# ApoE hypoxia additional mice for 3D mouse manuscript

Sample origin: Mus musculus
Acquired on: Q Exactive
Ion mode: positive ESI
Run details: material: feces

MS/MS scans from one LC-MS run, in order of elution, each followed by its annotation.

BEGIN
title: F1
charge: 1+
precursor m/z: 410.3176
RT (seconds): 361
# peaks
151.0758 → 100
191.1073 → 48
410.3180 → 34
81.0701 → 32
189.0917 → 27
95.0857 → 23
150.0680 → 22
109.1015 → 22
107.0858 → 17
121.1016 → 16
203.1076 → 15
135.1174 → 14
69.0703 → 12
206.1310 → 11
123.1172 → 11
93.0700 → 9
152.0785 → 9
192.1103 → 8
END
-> The ion is best explained as C28H42O2+.

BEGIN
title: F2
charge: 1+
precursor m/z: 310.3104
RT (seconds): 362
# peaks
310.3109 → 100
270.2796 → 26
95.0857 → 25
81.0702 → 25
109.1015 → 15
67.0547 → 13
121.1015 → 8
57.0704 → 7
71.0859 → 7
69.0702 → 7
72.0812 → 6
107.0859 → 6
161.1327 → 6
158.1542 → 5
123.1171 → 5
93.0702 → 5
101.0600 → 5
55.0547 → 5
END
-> Ion formula C20H40NO+; adduct and structure open. May be an in-source fragment.

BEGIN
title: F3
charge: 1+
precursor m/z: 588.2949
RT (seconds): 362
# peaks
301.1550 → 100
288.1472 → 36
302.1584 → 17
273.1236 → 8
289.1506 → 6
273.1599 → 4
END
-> Unknown.

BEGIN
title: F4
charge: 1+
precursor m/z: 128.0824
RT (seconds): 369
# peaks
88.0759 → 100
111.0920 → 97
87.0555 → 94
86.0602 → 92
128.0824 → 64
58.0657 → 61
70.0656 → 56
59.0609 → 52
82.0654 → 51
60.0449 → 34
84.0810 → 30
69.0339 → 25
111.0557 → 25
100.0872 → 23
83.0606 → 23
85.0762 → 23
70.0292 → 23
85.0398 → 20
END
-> Ion formula C5H10N3O+; adduct and structure open.

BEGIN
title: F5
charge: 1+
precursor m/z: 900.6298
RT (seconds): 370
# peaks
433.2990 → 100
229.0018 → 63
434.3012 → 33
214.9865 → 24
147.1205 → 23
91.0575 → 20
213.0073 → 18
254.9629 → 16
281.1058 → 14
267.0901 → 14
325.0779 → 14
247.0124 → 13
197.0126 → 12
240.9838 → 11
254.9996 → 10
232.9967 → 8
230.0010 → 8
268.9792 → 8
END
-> Unknown.

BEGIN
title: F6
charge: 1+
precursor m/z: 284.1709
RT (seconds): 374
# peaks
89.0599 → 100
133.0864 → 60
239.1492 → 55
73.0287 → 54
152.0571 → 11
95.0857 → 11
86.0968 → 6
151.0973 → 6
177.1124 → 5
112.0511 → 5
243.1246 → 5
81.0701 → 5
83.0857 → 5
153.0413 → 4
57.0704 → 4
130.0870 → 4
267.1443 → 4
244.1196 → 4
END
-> Assigned ions: 239.1492 C10H23O6+, 133.0864 C6H13O3+, 89.0599 C4H9O2+. Likely formula C11H22O7 ([M+NH4]+, ion C11H26NO7+).
Possible structures for C11H22O7 [M+NH4]+ (probability): O=COCCOCCOCCOCCOCCO (in silico), p=18% | not listed, p=82%

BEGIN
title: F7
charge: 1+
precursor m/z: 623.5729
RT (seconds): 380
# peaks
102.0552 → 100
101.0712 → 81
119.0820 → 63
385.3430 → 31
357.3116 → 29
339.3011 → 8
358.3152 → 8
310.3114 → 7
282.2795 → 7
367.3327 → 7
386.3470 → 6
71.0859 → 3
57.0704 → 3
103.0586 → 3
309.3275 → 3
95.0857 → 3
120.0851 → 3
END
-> Main product ions: 102.0552 C4H8NO2+, 101.0712 C4H9N2O+. Likely formula C38H74N2O4 ([M+H]+, ion C38H75N2O4+).
Possible structures for C38H74N2O4 [M+H]+ (probability): CCCCCCCCCCCCCCCCCC(=O)NCCC(NC(=O)CCCCCCCCCCCCCCC)C(=O)O (in silico), p=10% | CCCCCCCCCCCCCCCCCC(=O)NC(CCNC(=O)CCCCCCCCCCCCCCC)C(=O)O (in silico), p=6% | 2,6-bis(hexadecanoylamino)hexanoic acid, CCCCCCCCCCCCCCCC(=O)NCCCCC(NC(=O)CCCCCCCCCCCCCCC)C(=O)O, p=3% | not listed, p=81%

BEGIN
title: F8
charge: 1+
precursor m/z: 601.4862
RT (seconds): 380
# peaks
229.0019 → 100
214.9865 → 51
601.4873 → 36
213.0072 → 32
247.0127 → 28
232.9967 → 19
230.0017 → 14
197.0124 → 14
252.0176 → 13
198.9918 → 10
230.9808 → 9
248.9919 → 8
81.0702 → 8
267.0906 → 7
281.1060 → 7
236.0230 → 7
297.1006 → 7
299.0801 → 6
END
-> No annotation.

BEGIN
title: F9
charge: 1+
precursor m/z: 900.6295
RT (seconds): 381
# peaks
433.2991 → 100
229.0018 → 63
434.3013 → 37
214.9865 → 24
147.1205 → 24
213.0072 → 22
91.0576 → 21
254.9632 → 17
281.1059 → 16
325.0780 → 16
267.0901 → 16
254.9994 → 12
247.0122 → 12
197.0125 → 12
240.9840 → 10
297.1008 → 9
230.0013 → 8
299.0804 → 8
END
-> Unknown.

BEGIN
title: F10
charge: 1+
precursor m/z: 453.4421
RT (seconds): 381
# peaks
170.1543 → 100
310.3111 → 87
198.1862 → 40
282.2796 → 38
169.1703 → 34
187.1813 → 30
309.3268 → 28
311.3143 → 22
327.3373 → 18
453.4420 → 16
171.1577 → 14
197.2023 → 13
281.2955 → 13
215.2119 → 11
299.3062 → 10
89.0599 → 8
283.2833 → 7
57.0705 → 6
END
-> Likely formula C28H56N2O2 ([M+H]+, ion C28H57N2O2+).
Possible structures for C28H56N2O2 [M+H]+ (probability): N-[2-(octanoylamino)ethyl]octadecanamide, CCCCCCCCCCCCCCCCCC(=O)NCCNC(=O)CCCCCCC, p=48% | CCCCCCCCCCCCCCCC(=O)NCCNC(=O)CCCCCCCCC (in silico), p=3% | not listed, p=49%

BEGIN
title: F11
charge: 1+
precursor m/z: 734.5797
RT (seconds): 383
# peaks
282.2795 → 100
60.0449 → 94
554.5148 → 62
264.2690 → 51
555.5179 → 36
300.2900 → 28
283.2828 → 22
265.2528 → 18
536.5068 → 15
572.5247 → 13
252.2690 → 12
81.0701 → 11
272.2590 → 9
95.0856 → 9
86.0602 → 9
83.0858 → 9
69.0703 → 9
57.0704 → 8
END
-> Likely formula C40H79NO10 ([M+H]+, ion C40H80NO10+).

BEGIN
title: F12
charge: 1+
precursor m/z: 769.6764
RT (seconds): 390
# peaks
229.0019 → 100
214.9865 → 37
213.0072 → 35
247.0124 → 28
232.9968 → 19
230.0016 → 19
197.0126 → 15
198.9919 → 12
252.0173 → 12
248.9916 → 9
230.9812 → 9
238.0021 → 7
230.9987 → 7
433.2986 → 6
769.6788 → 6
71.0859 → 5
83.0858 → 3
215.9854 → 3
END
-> No confident match or formula.

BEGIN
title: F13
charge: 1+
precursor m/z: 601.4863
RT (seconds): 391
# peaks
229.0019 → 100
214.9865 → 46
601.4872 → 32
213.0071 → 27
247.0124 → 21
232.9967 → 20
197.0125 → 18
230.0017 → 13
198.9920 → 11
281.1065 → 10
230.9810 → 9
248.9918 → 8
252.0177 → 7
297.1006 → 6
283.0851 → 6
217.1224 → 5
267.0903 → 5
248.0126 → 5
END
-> Unassigned.

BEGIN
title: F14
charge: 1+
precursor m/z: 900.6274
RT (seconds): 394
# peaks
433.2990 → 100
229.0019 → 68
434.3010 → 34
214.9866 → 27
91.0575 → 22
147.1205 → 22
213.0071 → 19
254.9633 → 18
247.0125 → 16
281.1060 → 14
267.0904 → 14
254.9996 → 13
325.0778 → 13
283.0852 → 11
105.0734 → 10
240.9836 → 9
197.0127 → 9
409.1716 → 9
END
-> No confident match or formula.

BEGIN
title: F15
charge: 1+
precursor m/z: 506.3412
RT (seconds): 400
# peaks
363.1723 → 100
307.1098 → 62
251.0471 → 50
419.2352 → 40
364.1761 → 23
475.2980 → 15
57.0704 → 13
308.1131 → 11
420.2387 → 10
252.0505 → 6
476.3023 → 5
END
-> Not annotated.

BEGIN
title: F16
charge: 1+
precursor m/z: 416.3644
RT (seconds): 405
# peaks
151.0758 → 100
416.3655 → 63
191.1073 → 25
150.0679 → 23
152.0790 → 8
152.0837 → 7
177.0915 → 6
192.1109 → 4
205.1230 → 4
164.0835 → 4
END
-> No confident match or formula.

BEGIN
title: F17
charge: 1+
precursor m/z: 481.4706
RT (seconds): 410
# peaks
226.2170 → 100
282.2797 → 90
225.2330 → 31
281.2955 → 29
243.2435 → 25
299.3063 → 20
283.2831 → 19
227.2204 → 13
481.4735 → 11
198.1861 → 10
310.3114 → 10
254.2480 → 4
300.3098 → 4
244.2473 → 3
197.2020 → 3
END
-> Unknown.

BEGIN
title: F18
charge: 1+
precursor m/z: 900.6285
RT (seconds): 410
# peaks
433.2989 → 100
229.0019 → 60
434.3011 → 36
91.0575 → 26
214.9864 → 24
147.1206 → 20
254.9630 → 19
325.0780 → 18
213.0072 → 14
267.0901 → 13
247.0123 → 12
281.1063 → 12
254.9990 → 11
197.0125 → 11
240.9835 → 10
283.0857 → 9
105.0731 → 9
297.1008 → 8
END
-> Unassigned.

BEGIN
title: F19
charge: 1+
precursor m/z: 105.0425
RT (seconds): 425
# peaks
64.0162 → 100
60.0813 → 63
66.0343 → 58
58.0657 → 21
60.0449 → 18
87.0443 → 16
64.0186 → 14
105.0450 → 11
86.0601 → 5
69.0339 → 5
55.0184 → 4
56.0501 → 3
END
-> Ion formula C4H6N2Na+; adduct and structure open. Another ion of the same compound would help confirm this.

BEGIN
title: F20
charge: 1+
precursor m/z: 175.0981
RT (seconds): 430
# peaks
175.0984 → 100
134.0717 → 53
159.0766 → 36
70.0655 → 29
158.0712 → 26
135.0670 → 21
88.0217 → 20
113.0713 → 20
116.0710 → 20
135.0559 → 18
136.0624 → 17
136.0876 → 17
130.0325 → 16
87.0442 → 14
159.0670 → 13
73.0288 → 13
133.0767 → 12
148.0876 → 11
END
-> Ion formula C9H11N4+; adduct and structure open.

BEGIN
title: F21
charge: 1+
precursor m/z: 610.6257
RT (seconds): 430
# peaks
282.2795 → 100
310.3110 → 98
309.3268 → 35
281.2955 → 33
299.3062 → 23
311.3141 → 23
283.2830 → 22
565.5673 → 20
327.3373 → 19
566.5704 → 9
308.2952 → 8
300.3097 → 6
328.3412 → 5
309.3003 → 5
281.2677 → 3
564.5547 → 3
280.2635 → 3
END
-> Ion formula C38H80N3O2+; adduct and structure open. Another ion of the same compound would help confirm this.

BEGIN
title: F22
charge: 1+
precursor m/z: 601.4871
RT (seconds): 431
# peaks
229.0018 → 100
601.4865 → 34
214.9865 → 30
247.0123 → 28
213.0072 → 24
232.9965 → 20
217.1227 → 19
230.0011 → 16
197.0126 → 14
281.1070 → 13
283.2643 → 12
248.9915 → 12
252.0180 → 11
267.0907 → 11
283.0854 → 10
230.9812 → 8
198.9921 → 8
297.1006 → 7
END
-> Not annotated.

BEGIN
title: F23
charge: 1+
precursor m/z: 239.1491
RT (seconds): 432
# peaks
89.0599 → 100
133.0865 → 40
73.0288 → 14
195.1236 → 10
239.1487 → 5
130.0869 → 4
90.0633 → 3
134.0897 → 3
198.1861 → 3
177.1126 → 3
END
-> Ion formula C10H23O6+; adduct and structure open. Likely class: Organooxygen compounds.

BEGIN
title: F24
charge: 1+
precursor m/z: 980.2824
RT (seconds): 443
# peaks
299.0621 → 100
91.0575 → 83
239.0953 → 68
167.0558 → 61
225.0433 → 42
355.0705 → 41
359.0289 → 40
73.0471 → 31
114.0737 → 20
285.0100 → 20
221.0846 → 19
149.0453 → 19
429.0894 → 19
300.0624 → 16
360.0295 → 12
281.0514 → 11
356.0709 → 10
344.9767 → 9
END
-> No confident match or formula.

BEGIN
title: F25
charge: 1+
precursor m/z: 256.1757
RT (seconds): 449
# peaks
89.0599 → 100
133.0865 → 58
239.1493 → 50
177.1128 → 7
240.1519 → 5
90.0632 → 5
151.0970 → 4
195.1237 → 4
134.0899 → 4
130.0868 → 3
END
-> Best structure, with high confidence: pentaethylene glycol, OCCOCCOCCOCCOCCO (C10H22O6, [M+NH4]+). Likely class: Organooxygen compounds.
Possible structures for C10H22O6 [M+NH4]+ (probability): pentaethylene glycol, OCCOCCOCCOCCOCCO, p=90% | not listed, p=10%

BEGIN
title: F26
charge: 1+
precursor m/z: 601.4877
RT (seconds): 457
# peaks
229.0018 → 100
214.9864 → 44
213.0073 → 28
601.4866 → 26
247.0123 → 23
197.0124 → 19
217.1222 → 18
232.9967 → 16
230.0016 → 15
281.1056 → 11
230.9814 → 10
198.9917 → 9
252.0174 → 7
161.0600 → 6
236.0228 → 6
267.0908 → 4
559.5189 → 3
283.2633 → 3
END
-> No annotation.

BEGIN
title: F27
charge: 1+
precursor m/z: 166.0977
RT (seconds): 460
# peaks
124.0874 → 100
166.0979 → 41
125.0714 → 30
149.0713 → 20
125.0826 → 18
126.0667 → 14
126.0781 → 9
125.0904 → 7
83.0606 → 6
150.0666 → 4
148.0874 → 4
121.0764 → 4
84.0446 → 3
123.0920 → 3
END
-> Ion formula C8H12N3O+; adduct and structure open.

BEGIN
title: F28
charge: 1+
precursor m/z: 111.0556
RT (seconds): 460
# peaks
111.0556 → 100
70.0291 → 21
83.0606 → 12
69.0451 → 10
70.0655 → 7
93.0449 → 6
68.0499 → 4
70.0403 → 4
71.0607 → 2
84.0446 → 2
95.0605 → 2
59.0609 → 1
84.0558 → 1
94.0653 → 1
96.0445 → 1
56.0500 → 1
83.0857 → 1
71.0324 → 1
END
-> Ion formula C5H7N2O+; adduct and structure open.
